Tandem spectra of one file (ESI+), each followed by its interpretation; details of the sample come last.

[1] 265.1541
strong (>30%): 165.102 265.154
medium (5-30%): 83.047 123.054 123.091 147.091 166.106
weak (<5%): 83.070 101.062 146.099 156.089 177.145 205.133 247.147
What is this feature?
Ion formula C14H21N2O3+; adduct and structure open. Eluted at 0.8 min.
Fragment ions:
- 123.091: C7H11N2+
- 147.091: C9H11N2+
- 165.102: C9H13N2O+
- 205.133: C12H17N2O+ loss of C2H4O2
- 265.154: C14H21N2O3+ precursor

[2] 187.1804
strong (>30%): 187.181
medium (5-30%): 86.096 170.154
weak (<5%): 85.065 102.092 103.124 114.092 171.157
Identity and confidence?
Likely formula C10H22N2O ([M+H]+, ion C10H23N2O+). Eluted at 1.0 min.
Possible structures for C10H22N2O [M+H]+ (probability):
- 0.06 C5:0 Cadaverine, CCCCC(=O)NCCCCCN (in silico)
- 0.05 N-(5-aminopentyl)-3-methylbutanamide, CC(C)CC(=O)NCCCCCN (in silico)
- 0.89 something else
Fragment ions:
- 85.065: C5H9O+
- 86.096: C5H12N+
- 102.092: C5H12NO+ loss of C5H11N
- 114.092: C6H12NO+ loss of C4H11N
- 170.154: C10H20NO+ loss of NH3
- 187.181: C10H23N2O+ precursor

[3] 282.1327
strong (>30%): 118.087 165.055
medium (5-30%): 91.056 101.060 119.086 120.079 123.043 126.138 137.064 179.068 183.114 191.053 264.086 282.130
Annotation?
Ion formula C14H20NO5+; adduct and structure open. Eluted at 1.1 min.
Fragment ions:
- 101.060: C5H9O2+
- 119.086: C9H11+
- 120.079: C8H10N+
- 123.043: C7H7O2+
- 165.055: C9H9O3+
- 282.130: C14H20NO5+ precursor

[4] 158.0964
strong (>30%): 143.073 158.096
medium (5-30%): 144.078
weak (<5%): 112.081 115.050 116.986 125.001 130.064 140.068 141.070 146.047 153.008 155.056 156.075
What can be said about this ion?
Ion formula C11H12N+; adduct and structure open. May be an in-source fragment. Eluted at 1.7 min.
Fragment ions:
- 130.064: C9H8N+ loss of C2H4
- 141.070: C11H9+ loss of NH3
- 143.073: C10H9N+•
- 158.096: C11H12N+ precursor

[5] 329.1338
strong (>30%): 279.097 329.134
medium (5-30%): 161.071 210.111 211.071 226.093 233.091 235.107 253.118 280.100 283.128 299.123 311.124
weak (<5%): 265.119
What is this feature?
Likely formula C14H20N2O7 ([M+H]+, ion C14H21N2O7+). Class: Carboxylic acids and derivatives. Eluted at 2.2 min.
Possible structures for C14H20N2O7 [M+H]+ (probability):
- 0.11 COC1=C(NCC(=O)O)C=C(CO)CC1=NC(C(=O)O)C(C)O (in silico)
- 0.08 CC=C(NC1=C(OC)C(=NCC(=O)O)CC(O)(CO)C1)C(=O)O
- 0.81 something else
Fragment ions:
- 161.071: C9H9N2O+
- 211.071: C9H11N2O4+
- 233.091: C12H13N2O3+ loss of C2H8O4
- 235.107: C12H15N2O3+ loss of C2H6O4
- 253.118: C12H17N2O4+ loss of C2H4O3
- 279.097: C13H15N2O5+ loss of CH6O2
- 283.128: C13H19N2O5+ loss of CH2O2
- 299.123: C13H19N2O6+ loss of CH2O
- 311.124: C14H19N2O6+ loss of H2O
- 329.134: C14H21N2O7+ precursor

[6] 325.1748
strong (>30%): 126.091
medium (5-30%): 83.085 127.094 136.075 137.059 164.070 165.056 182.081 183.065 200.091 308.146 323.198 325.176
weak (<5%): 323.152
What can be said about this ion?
Ion formula probably C16H25N2O5+. Eluted at 2.6 min.
Fragment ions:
- 83.085: C6H11+
- 126.091: C7H12NO+
- 136.075: C8H10NO+
- 137.059: C8H9O2+
- 164.070: C9H10NO2+
- 182.081: C9H12NO3+
- 183.065: C9H11O4+
- 200.091: C9H14NO4+
- 325.176: C16H25N2O5+ precursor

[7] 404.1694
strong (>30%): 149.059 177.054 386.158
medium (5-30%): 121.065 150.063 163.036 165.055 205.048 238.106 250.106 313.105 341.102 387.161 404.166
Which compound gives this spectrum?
Ion formula C21H26NO7+; adduct and structure open. Eluted at 2.6 min.
Fragment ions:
- 121.065: C8H9O+
- 149.059: C9H9O2+
- 165.055: C9H9O3+
- 177.054: C10H9O3+
- 205.048: C11H9O4+
- 238.106: C12H16NO4+
- 250.106: C13H16NO4+
- 341.102: C19H17O6+ loss of C2H9NO
- 386.158: C21H24NO6+ loss of H2O
- 404.166: C21H26NO7+ precursor

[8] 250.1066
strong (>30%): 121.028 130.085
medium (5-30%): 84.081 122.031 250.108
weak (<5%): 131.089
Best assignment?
Ion formula C13H16NO4+; adduct and structure open. Eluted at 2.6 min.
Fragment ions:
- 84.081: C5H10N+
- 121.028: C7H5O2+
- 130.085: C6H12NO2+
- 250.108: C13H16NO4+ precursor

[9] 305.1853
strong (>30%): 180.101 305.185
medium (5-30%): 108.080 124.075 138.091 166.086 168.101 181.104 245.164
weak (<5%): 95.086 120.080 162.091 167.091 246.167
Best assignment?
Ion formula C17H25N2O3+; adduct and structure open. Eluted at 2.7 min.
Fragment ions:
- 108.080: C7H10N+
- 124.075: C7H10NO+
- 138.091: C8H12NO+
- 166.086: C9H12NO2+
- 168.101: C9H14NO2+
- 180.101: C10H14NO2+
- 245.164: C15H21N2O+ loss of C2H4O2
- 305.185: C17H25N2O3+ precursor

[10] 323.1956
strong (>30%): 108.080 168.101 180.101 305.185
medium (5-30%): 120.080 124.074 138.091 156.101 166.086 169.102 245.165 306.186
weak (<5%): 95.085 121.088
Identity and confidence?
Ion formula probably C17H27N2O4+. Eluted at 2.7 min.
Fragment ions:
- 95.085: C7H11+
- 108.080: C7H10N+
- 120.080: C8H10N+
- 138.091: C8H12NO+
- 156.101: C8H14NO2+
- 166.086: C9H12NO2+
- 168.101: C9H14NO2+
- 180.101: C10H14NO2+
- 245.165: C15H21N2O+ loss of C2H6O3
- 305.185: C17H25N2O3+ loss of H2O

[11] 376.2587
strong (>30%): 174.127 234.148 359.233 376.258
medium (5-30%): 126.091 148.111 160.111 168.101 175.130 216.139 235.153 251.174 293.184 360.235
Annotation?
Likely formula C21H33N3O3 ([M+H]+, ion C21H34N3O3+). Eluted at 2.7 min.
Fragment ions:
- 126.091: C7H12NO+
- 148.111: C10H14N+
- 160.111: C11H14N+
- 168.101: C9H14NO2+
- 174.127: C12H16N+
- 234.148: C14H20NO2+
- 293.184: C16H25N2O3+ loss of C5H9N
- 359.233: C21H31N2O3+ loss of NH3
- 376.258: C21H34N3O3+ precursor

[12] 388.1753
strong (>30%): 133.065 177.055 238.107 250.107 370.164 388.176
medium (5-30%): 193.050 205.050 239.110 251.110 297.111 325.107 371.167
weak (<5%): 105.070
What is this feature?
Ion formula probably C21H26NO6+. Eluted at 2.8 min.
Fragment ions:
- 105.070: C8H9+
- 133.065: C9H9O+
- 177.055: C10H9O3+
- 193.050: C10H9O4+
- 205.050: C11H9O4+
- 238.107: C12H16NO4+
- 250.107: C13H16NO4+
- 297.111: C18H17O4+ loss of C3H9NO2
- 325.107: C19H17O5+ loss of C2H9NO
- 370.164: C21H24NO5+ loss of H2O
- 388.176: C21H26NO6+ precursor

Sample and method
Sample origin: Homo sapiens
Acquired on: maXis
Study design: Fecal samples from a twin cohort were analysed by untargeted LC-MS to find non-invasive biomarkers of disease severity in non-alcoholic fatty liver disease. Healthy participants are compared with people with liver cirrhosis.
This injection: material: feces; clinical group: liver cirrhosis; extract: methanol-water (1:1); method: reverse phase C18, ESI positive, maXis II
Title: twin study
MassIVE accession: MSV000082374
